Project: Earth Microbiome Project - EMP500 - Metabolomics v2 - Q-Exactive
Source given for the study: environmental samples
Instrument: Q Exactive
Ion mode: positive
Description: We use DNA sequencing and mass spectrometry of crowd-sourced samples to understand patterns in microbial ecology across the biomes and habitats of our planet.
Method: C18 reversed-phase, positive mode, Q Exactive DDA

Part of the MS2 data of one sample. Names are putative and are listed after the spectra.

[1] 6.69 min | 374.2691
67.0546(183)[C5H7+] 69.0703(77)[C5H9+] 79.0545(105)[C6H7+] 81.0700(152)[C6H9+] 86.0965(544)[C5H12N+] 91.0543(122)[C7H7+]
93.0699(191)[C7H9+] 95.0492(202)[C6H7O+] 95.0855(205)[C7H11+] 97.0647(59)[C6H9O+] 105.0699(304)[C8H9+] 107.0855(231)[C8H11+]
109.1013(172)[C8H13+] 119.0856(233)[C9H11+] 121.1012(155)[C9H13+] 123.1168(88)[C9H15+] 125.0835(185) 126.0913(289)[C7H12NO+]
130.0862(52)[C6H12NO2+] 131.0858(105)[C10H11+] 132.1017(65)[C6H14NO2+] 133.1013(139)[C10H13+] 135.1168(128)[C10H15+] 137.1323(47)[C10H17+]
143.0854(44)[C11H11+] 145.1011(271)[C11H13+] 147.1167(145)[C11H15+] 149.0960(62)[C10H13O+] 159.1170(182)[C12H15+] 173.1321(127)[C13H17+]
185.1323(45)[C14H17+] 187.1482(90)[C14H19+] 215.1799(70)[C16H23+] 226.1438(999)[C12H20NO3+] 243.1743(77)[C17H23O+] 374.2694(698)[C23H36NO3+ precursor]
[2] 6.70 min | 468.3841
62.9557(40) 67.0547(60)[C5H7+] 69.0703(88)[C5H9+] 79.8875(41) 81.0701(159)[C6H9+] 83.0853(66)[C6H11+]
88.1127(39) 93.0700(96)[C7H9+] 95.0856(362)[C7H11+] 97.1012(139)[C7H13+] 107.0855(165)[C8H11+] 109.1011(340)[C8H13+]
121.1011(168)[C9H13+] 122.0596(52)[C7H8NO+] 123.0440(749)[C7H7O2+] 123.1170(190)[C9H15+] 135.1169(210)[C10H15+] 137.0597(98)[C8H9O2+]
137.1327(114)[C10H17+] 139.0384(101) 149.0595(148)[C9H9O2+] 149.1327(493)[C11H17+] 163.0755(197)[C10H11O2+] 163.1479(717)[C12H19+]
177.0906(133)[C11H13O2+] 177.1644(88)[C13H21+] 191.1793(999)[C14H23+] 192.1825(418) 205.1954(195)[C15H25+] 231.1364(63)
259.1687(72)[C17H23O2+] 417.7393(58) 451.3572(211)[C31H47O2+]
[3] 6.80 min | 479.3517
63.0944(46) 69.0703(81)[C5H9+] 81.0700(95)[C6H9+] 95.0856(195)[C7H11+] 107.0854(85)[C8H11+] 109.1010(184)[C8H13+]
121.1008(57)[C9H13+] 123.1169(58)[C9H15+] 133.1011(66)[C10H13+] 135.1169(151)[C10H15+] 137.0599(56)[C8H9O2+] 147.1167(65)[C11H15+]
149.1329(230)[C11H17+] 153.0546(999)[C8H9O3+] 159.1170(48)[C12H15+] 163.1481(588)[C12H19+] 175.1481(62)[C13H19+] 177.1638(80)[C13H21+]
189.1642(65)[C14H21+] 191.0700(57)[C11H11O3+] 191.1794(97)[C14H23+] 193.0856(74)[C11H13O3+] 203.1778(63) 325.2490(59)
373.8141(76) 479.3515(242)[C32H47O3+ precursor]
[4] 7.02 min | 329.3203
55.0547(44)[C4H7+] 57.0703(31) 67.0547(40)[C5H7+] 69.0702(150)[C5H9+] 79.0546(31) 81.0702(165)[C6H9+]
83.0856(73)[C6H11+] 93.0699(98)[C7H9+] 95.0856(220)[C7H11+] 97.1011(53)[C7H13+] 105.0700(52)[C8H9+] 107.0855(196)[C8H11+]
109.1012(205)[C8H13+] 111.1169(70)[C8H15+] 119.0855(55)[C9H11+] 121.1010(111)[C9H13+] 123.0803(35) 123.1168(113)[C9H15+]
133.1010(64)[C10H13+] 135.0811(38) 135.1165(96)[C10H15+] 137.1323(57)[C10H17+] 147.1168(57)[C11H15+] 149.1325(295)[C11H17+]
161.1328(70)[C12H17+] 163.1482(999)[C12H19+] 173.1318(38) 175.1480(46)[C13H19+] 177.1635(116)[C13H21+] 189.1637(35)
191.1797(151)[C14H23+] 203.1796(53)[C15H23+] 205.1947(52)[C15H25+] 247.2418(30) 259.2423(37) 329.3199(515)[C24H41+ precursor]
[5] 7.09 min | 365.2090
57.0704(291)[C4H9+] 61.9115(25) 69.0703(45)[C5H9+] 71.0857(221)[C5H11+] 81.0702(43)[C6H9+] 82.1075(27)
83.0857(58)[C6H11+] 85.1013(195)[C6H13+] 95.0854(130)[C7H11+] 99.0801(33)[C6H11O+] 109.1013(92)[C8H13+] 123.1166(104)[C9H15+]
140.0670(25) 169.0862(448)[C9H13O3+] 179.1793(105)[C13H23+] 237.2859(37) 290.0734(30) 354.3699(34)
365.2088(999)[C22H30NaO3+ precursor]
[6] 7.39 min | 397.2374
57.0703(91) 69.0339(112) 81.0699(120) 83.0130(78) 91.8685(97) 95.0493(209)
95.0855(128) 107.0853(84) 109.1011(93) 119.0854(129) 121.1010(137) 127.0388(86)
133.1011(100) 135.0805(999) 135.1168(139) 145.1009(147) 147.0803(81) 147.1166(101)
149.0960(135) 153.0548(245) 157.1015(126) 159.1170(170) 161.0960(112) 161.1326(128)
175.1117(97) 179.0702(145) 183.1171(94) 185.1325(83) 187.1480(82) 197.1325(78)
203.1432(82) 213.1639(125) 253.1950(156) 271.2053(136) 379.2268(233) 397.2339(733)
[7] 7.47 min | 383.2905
57.0703(66)[C4H9+] 71.0859(73)[C5H11+] 93.0699(25) 95.0854(26) 96.0444(24) 107.0852(25)
111.0440(36) 121.1012(162)[C9H13+] 122.0606(15) 125.0597(41)[C7H9O2+] 131.0859(41)[C10H11+] 134.0966(109)[C9H12N+]
139.1121(23) 148.1119(116)[C10H14N+] 149.0964(126)[C10H13O+] 158.0962(36) 166.1229(144)[C10H16NO+] 167.1067(204)[C10H15O2+]
176.1069(227)[C11H14NO+] 194.1176(999)[C11H16NO2+] 212.1281(667)[C11H18NO3+] 231.8173(15) 254.1389(34) 324.2538(76)[C19H34NO3+]
[8] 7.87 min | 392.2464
55.0546(12) 57.0704(11) 58.0656(18) 67.0545(39) 69.0701(49)[C5H9+] 81.0700(75)[C6H9+]
83.0856(36) 95.0854(120)[C7H11+] 97.1012(27) 109.1011(69)[C8H13+] 111.1166(20) 122.0271(11)
123.1171(32) 125.1324(10) 137.1327(15) 140.0374(999)[C3H10NO3S+] 374.2351(16) 392.2459(107)[C19H38NO5S+ precursor]
[9] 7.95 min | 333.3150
55.0548(22) 57.0705(17) 69.0702(74)[C5H9+] 81.0701(83)[C6H9+] 83.0856(45)[C6H11+] 93.0698(30)
95.0857(133)[C7H11+] 97.1010(42)[C7H13+] 107.0856(93)[C8H11+] 109.1012(119)[C8H13+] 111.1166(35) 119.0856(16)
121.1012(69)[C9H13+] 123.1169(106)[C9H15+] 135.1165(71)[C10H15+] 137.1320(29) 149.1325(301)[C11H17+] 151.1481(23)
161.1327(15) 163.1481(999)[C12H19+] 177.1634(30) 181.0112(14) 189.1631(17) 191.1796(84)[C14H23+]
203.1798(19) 205.1949(32) 217.1951(23) 219.2122(15) 315.3032(19) 333.3154(261)[C23H41O+ precursor]

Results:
1 (374.2691): Ion C23H36NO3+, likely [M+H]+ of C23H35NO3; structure open.
2 (468.3841): The ion is best explained as C31H50NO2+.
3 (479.3517): Ion formula C32H47O3+; adduct and structure open. Likely class: Prenol lipids.
4 (329.3203): Ion formula C24H41+; adduct and structure open.
5 (365.2090): Ion formula C22H30NaO3+; adduct and structure open. This ion alone may not settle the call.
6 (397.2374): No annotation.
7 (383.2905): Ion C21H39N2O4+, likely [M+NH4]+ of C21H35NO4; structure open.
8 (392.2464): Best ion formula, uncertain: C19H38NO5S+.
9 (333.3150): Ion formula C23H41O+; adduct and structure open. Likely class: Prenol lipids.
